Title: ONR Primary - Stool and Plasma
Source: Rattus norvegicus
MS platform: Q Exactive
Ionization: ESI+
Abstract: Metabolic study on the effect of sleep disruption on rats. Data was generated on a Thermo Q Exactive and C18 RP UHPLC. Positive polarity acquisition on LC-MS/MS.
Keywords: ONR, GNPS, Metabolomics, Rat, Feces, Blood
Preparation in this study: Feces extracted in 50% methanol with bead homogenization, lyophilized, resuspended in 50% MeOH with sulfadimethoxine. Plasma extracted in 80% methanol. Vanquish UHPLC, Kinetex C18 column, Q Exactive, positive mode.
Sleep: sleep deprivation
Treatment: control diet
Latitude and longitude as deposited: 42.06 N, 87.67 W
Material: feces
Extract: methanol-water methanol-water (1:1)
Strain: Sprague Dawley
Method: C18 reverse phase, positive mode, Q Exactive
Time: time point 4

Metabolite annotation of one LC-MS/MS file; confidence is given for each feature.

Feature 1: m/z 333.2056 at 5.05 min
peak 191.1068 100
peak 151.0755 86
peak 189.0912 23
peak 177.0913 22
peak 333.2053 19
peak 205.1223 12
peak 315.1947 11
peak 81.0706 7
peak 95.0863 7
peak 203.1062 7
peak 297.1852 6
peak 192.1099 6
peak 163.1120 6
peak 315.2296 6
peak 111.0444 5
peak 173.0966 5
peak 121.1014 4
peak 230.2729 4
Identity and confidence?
C20H29O4+; most likely C20H28O4 as [M+H]+. No structure assigned. Confidence 0.91.
Candidates for C20H28O4 [M+H]+, with the chance of each: 7'-carboxy-gamma-tocotrienol, CC(=CCCC1(C)CCc2cc(O)c(C)c(C)c2O1)CCC(=O)O, p=39%; CCOC(=O)C(C)=CCCC1(C)CCc2cc(O)c(C)c(C)c2O1, p=11%; not listed, p=50%

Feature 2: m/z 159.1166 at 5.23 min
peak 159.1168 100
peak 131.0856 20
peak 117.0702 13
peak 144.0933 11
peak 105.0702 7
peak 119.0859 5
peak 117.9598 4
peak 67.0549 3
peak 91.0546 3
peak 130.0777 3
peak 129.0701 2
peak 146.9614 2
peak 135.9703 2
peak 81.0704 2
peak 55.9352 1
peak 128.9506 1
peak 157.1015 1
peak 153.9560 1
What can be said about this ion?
Composition C12H15+; not identified further. Confidence 1.00.

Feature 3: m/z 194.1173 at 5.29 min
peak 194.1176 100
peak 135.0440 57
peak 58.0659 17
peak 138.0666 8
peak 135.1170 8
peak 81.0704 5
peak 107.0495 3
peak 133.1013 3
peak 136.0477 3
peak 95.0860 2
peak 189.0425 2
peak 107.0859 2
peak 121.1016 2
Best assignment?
Composition C11H16NO2+; not identified further. Confidence 1.00.
Candidates for C11H16NO2 [M]+, with the chance of each: (4-carboxyphenyl)methyl-trimethylazanium, C[N+](C)(C)Cc1ccc(C(=O)O)cc1, p=30%; not listed, p=70%

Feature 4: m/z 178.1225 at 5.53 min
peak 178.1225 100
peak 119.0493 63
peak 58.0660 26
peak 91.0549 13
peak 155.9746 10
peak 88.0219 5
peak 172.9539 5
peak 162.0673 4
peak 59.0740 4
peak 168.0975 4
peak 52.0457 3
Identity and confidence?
Composition C11H16NO+; not identified further. Confidence 1.00.
Candidates for C11H16NO [M]+, with the chance of each: (3-formylphenyl)methyl-trimethylazanium, C[N+](C)(C)Cc1cccc(C=O)c1, p=34%; (2-formylphenyl)methyl-trimethylazanium, C[N+](C)(C)Cc1ccccc1C=O, p=27%; trimethyl(phenacyl)azanium, C[N+](C)(C)CC(=O)c1ccccc1, p=16%; (4-formylphenyl)methyl-trimethylazanium, C[N+](C)(C)Cc1ccc(C=O)cc1, p=4%; not listed, p=19%

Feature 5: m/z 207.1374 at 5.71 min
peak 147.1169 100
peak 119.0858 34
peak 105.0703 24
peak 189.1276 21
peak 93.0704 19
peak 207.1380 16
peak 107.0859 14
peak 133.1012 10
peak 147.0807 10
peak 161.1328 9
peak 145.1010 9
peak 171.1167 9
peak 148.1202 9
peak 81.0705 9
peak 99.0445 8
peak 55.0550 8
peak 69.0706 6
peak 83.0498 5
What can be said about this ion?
Composition C13H19O2+; not identified further. Confidence 1.00.

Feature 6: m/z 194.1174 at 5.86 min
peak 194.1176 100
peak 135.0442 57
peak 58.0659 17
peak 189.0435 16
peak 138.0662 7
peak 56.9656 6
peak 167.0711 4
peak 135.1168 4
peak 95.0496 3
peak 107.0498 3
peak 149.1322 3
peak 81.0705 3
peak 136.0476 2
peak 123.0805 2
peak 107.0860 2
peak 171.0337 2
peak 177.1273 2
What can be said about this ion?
Composition C11H16NO2+; not identified further. Confidence 1.00.
Candidates for C11H16NO2 [M]+, with the chance of each: (4-carboxyphenyl)methyl-trimethylazanium, C[N+](C)(C)Cc1ccc(C(=O)O)cc1, p=30%; not listed, p=70%

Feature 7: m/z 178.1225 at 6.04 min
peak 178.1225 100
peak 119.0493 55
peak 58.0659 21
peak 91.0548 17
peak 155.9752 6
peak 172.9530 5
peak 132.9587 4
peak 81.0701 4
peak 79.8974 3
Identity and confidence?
Composition C11H16NO+; not identified further. Confidence 1.00.
Candidates for C11H16NO [M]+, with the chance of each: (3-formylphenyl)methyl-trimethylazanium, C[N+](C)(C)Cc1cccc(C=O)c1, p=34%; (2-formylphenyl)methyl-trimethylazanium, C[N+](C)(C)Cc1ccccc1C=O, p=27%; trimethyl(phenacyl)azanium, C[N+](C)(C)CC(=O)c1ccccc1, p=16%; (4-formylphenyl)methyl-trimethylazanium, C[N+](C)(C)Cc1ccc(C=O)cc1, p=4%; not listed, p=19%

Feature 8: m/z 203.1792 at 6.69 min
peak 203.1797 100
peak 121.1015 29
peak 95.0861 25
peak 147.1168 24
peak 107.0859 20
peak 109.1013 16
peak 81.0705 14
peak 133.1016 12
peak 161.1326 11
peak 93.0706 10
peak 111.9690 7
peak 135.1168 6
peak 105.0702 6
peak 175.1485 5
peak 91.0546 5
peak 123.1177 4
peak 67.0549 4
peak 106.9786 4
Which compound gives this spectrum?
Composition C15H23+; not identified further. Confidence 1.00.

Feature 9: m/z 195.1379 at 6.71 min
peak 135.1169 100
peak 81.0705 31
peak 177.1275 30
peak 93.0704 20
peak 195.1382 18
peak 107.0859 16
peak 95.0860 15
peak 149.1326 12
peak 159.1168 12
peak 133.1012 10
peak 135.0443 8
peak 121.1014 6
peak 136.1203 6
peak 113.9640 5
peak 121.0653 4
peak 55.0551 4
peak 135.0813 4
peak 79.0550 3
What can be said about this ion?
Composition C12H19O2+; not identified further. Likely class: Lactones. Confidence 1.00.

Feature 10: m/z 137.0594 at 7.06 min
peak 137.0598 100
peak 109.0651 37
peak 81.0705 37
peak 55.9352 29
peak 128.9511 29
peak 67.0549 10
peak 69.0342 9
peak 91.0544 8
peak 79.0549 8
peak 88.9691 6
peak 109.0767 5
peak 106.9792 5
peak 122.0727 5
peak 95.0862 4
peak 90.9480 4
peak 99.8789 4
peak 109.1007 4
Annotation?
Composition C8H9O2+; not identified further. Confidence 1.00.
Candidates for C8H8O2 [M+H]+, with the chance of each: 2,5-Dimethyl-1,4-benzoquinone, CC1=CC(=O)C(C)=CC1=O, p=7%; Phenylacetic acid, O=C(O)Cc1ccccc1, p=5%; not listed, p=88%

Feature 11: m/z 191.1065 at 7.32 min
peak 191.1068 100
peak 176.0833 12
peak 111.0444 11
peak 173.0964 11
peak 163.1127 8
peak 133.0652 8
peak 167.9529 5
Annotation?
Composition C12H15O2+; not identified further. Confidence 1.00.

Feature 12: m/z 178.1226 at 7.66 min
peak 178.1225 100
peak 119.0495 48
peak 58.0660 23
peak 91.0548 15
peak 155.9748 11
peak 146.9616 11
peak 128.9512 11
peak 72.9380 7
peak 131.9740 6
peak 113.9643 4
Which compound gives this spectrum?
Composition C11H16NO+; not identified further. Confidence 1.00.
Candidates for C11H16NO [M]+, with the chance of each: (2-formylphenyl)methyl-trimethylazanium, C[N+](C)(C)Cc1ccccc1C=O, p=28%; trimethyl(phenacyl)azanium, C[N+](C)(C)CC(=O)c1ccccc1, p=17%; (3-formylphenyl)methyl-trimethylazanium, C[N+](C)(C)Cc1cccc(C=O)c1, p=11%; (4-formylphenyl)methyl-trimethylazanium, C[N+](C)(C)Cc1ccc(C=O)cc1, p=7%; not listed, p=37%

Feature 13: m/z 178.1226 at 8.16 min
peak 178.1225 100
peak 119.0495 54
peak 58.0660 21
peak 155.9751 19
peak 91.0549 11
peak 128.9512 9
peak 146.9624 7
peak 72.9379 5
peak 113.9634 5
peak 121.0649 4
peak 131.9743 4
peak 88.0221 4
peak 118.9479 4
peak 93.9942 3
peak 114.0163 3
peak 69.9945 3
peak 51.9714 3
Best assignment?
Composition C11H16NO+; not identified further. Confidence 1.00.
Candidates for C11H16NO [M]+, with the chance of each: (2-formylphenyl)methyl-trimethylazanium, C[N+](C)(C)Cc1ccccc1C=O, p=28%; trimethyl(phenacyl)azanium, C[N+](C)(C)CC(=O)c1ccccc1, p=17%; (3-formylphenyl)methyl-trimethylazanium, C[N+](C)(C)Cc1cccc(C=O)c1, p=11%; (4-formylphenyl)methyl-trimethylazanium, C[N+](C)(C)Cc1ccc(C=O)cc1, p=7%; not listed, p=37%

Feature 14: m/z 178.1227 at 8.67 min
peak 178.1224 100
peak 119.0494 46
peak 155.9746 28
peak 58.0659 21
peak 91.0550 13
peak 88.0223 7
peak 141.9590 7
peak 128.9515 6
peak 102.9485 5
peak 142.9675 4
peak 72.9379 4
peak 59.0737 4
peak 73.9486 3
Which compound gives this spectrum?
Composition C11H16NO+; not identified further. Confidence 1.00.
Candidates for C11H16NO [M]+, with the chance of each: trimethyl(phenacyl)azanium, C[N+](C)(C)CC(=O)c1ccccc1, p=23%; (3-formylphenyl)methyl-trimethylazanium, C[N+](C)(C)Cc1cccc(C=O)c1, p=18%; (2-formylphenyl)methyl-trimethylazanium, C[N+](C)(C)Cc1ccccc1C=O, p=17%; (4-formylphenyl)methyl-trimethylazanium, C[N+](C)(C)Cc1ccc(C=O)cc1, p=4%; not listed, p=38%

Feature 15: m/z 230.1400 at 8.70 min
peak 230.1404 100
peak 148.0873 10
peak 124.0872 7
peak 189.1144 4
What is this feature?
Composition C12H16N5+; not identified further. Confidence 0.99.
